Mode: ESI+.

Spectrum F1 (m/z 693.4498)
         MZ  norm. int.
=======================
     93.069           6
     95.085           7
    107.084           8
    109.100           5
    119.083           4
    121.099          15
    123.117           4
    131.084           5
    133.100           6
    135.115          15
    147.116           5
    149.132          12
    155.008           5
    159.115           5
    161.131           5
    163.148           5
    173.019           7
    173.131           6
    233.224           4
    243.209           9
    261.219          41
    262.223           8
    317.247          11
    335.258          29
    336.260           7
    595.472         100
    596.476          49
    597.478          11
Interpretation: C39H66O8P+; most likely C39H65O8P as [M+H]+. No structure assigned. (p = 0.97). Eluted at 10.6 min.
Fragment ions: 595.472 = C39H63O4+ (H3PO4 lost) | 335.258 = C21H35O3+ | 317.247 = C21H33O2+ | 261.219 = C18H29O+ | 243.209 = C18H27+ | 233.224 = C17H29+ | 173.131 = C13H17+ | 173.019 = C3H10O6P+ | 163.148 = C12H19+ | 161.131 = C12H17+ | 159.115 = C12H15+ | 155.008 = C3H8O5P+ | 149.132 = C11H17+ | 147.116 = C11H15+ | 135.115 = C10H15+ | 133.100 = C10H13+ | 131.084 = C10H11+ | 123.117 = C9H15+ | 121.099 = C9H13+ | 119.083 = C9H11+ | 109.100 = C8H13+ | 107.084 = C8H11+ | 95.085 = C7H11+ | 93.069 = C7H9+

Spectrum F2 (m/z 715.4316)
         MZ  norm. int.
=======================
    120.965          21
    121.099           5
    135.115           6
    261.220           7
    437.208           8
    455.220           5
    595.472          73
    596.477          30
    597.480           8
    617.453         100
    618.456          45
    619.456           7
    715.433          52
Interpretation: C39H65NaO8P+; most likely C39H65O8P as [M+Na]+. No structure assigned. (p = 0.97). Eluted at 10.6 min.
Fragment ions: 617.453 = C39H62NaO4+ (H3PO4 lost) | 455.220 = C23H36O7P+ | 261.220 = C18H29O+ | 135.115 = C10H15+

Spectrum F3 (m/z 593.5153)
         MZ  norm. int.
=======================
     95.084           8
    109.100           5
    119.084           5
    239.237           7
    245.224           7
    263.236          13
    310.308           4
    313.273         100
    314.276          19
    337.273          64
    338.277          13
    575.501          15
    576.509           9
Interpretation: C37H69O5+; most likely C37H68O5 as [M+H]+. No structure assigned. (p = 1.00). Eluted at 10.6 min.
Fragment ions: 575.501 = C37H67O4+ (H2O lost) | 337.273 = C21H37O3+ | 313.273 = C19H37O3+ | 263.236 = C18H31O+ | 245.224 = C18H29+ | 239.237 = C16H31O+ | 119.084 = C9H11+ | 109.100 = C8H13+ | 95.084 = C7H11+

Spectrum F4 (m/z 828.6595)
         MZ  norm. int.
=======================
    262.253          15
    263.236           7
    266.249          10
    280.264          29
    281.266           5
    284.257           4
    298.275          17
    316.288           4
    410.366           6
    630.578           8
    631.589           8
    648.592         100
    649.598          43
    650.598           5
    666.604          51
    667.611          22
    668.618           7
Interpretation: C47H90NO10+; most likely C47H89NO10 as [M+H]+. No structure assigned. Class: Sphingolipids. (p = 0.91). Eluted at 11.0 min.
Fragment ions: 667.611 = C42H83O5+ (C5H7NO5 lost) | 666.604 = C41H80NO5+ (C6H10O5 lost) | 648.592 = C41H78NO4+ (C6H12O6 lost) | 631.589 = C42H79O3+ (C5H11NO7 lost) | 630.578 = C41H76NO3+ (C6H14O7 lost) | 284.257 = C17H34NO2+ | 280.264 = C18H34NO+ | 263.236 = C18H31O+ | 262.253 = C18H32N+

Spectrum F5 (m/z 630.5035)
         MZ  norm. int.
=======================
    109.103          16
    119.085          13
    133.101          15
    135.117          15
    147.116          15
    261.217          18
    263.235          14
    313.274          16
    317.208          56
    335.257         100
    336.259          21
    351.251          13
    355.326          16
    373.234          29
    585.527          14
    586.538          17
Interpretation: C39H68NO5+; most likely C39H64O5 as [M+NH4]+. No structure assigned. (p = 0.98). Eluted at 10.9 min.
Fragment ions: 373.234 = C23H33O4+ | 351.251 = C21H35O4+ | 335.257 = C21H35O3+ | 317.208 = C20H29O3+ | 263.235 = C18H31O+ | 261.217 = C18H29O+ | 147.116 = C11H15+ | 135.117 = C10H15+ | 133.101 = C10H13+ | 119.085 = C9H11+

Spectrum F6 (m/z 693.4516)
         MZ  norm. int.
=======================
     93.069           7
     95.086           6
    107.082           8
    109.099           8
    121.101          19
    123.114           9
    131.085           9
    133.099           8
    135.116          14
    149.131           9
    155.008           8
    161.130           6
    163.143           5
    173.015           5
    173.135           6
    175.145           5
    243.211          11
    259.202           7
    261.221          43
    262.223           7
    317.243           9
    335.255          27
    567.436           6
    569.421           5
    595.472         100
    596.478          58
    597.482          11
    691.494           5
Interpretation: C39H66O8P+; most likely C39H65O8P as [M+H]+. No structure assigned. (p = 0.96). Eluted at 11.0 min.
Fragment ions: 595.472 = C39H63O4+ (H3PO4 lost) | 335.255 = C21H35O3+ | 317.243 = C21H33O2+ | 261.221 = C18H29O+ | 259.202 = C18H27O+ | 243.211 = C18H27+ | 175.145 = C13H19+ | 161.130 = C12H17+ | 155.008 = C3H8O5P+ | 149.131 = C11H17+ | 135.116 = C10H15+ | 133.099 = C10H13+ | 131.085 = C10H11+ | 123.114 = C9H15+ | 121.101 = C9H13+ | 109.099 = C8H13+ | 95.086 = C7H11+ | 93.069 = C7H9+

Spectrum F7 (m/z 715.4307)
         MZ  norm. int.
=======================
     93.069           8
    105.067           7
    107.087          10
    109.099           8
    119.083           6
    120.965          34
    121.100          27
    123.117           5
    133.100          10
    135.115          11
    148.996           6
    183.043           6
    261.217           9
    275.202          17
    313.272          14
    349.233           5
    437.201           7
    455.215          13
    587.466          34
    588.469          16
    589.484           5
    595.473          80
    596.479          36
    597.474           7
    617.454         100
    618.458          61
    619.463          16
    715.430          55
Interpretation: C39H65NaO8P+; most likely C39H65O8P as [M+Na]+. No structure assigned. (p = 0.94). Eluted at 11.1 min.
Fragment ions: 715.430 = C39H65NaO8P+ precursor | 617.454 = C39H62NaO4+ (H3PO4 lost) | 589.484 = C37H65O5+ (C2NaO3P lost) | 587.466 = C37H63O5+ (C2H2NaO3P lost) | 313.272 = C19H37O3+ | 183.043 = C12H7O2+ | 135.115 = C10H15+ | 133.100 = C10H13+ | 123.117 = C9H15+ | 121.100 = C9H13+ | 93.069 = C7H9+

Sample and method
Source given for the study: food metagenome
Mass spectrometer: maXis
Sample: method: C18 reverse phase UHPLC, maXis Impact HD, ESI positive, LC-MS/MS; extract: ethanol-water (19:1); material: red cabbage; food source: plant
Dataset: GFOP - Food - Italy - Italy plate1
Repository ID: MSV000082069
